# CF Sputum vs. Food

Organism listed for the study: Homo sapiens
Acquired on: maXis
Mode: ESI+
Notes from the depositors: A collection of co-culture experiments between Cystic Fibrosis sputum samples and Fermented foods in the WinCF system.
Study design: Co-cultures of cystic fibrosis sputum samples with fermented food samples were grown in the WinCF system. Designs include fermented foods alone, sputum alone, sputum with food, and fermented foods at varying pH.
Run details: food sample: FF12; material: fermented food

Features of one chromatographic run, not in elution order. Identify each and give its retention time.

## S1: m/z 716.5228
(95.0837 112) (109.0990 164) (125.0023 111) (184.0734 839) [C5H15NO4P+] (245.2238 77) (263.2368 81) [C18H31O+] (313.2714 89) (322.1969 93) (370.2592 88) [C20H36NO5+] (396.2785 80) (414.2792 84) [C22H41NO4P+] (575.5029 999) [C37H67O4+] (575.5831 124) (576.5049 456) (577.5148 527) (578.5207 191) (610.4650 97) (714.5060 96)
Annotation: Ion formula C39H75NO8P+; adduct and structure open. Likely class: Glycerophospholipids. tR 10.3 min.

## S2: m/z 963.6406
(310.3058 35) (341.3041 235) [C21H41O3+] (342.3088 67) (464.3142 220) [C23H47NO6P+] (465.3164 58) (482.3250 999) (483.3274 288) (484.3283 57)
Annotation: Ion formula C46H97N2O14P2+; adduct and structure open. Likely class: Glycerophospholipids. tR 7.4 min.

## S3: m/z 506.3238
(79.0530 123) (107.0863 121) [C8H11+] (109.0979 123) (121.0601 119) (123.0432 125) (147.1111 128) (153.1290 109) (179.1007 142) (179.1380 128) (180.0810 123) [C13H10N+] (184.0720 424) (206.1628 111) (226.9614 109) (230.9859 128) (293.2089 173) (365.3082 999) (366.3139 209) (413.6743 121)
Annotation: The ion is best explained as C25H49NO7P+. tR 7.0 min.

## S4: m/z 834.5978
(125.0015 44) (184.0732 999) [C5H15NO4P+] (185.0759 129) (186.0782 30) (298.1747 33) (486.1146 31) (522.5963 44) [C36H76N+] (523.5988 40) (524.3616 35) (575.5060 99) [C37H67O4+] (576.5147 39) (577.5170 52) [C37H69O4+] (815.6083 33) (832.5873 43) (834.5906 151)
Annotation: phosphatidylcholine; PC 40:6; C48H84NO8P; [M+H]+. tR 8.9 min.

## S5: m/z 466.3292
(98.9863 113) (109.0991 68) (112.0800 77) (151.0772 69) (155.0131 72) (184.0759 116) (235.1498 76) (267.1167 70) (294.3151 999) [C20H40N+] (295.3193 309) (312.3262 394) [C20H42NO+] (313.3251 122) (321.2133 72) (385.2881 70) [C22H42O3P+ loss of CH7NO3] (392.2892 113) (463.2988 176) (464.3083 172) (466.3342 137) [precursor]
Annotation: Ion formula C23H49NO6P+; adduct and structure open. Likely class: Glycerophospholipids. tR 7.7 min.
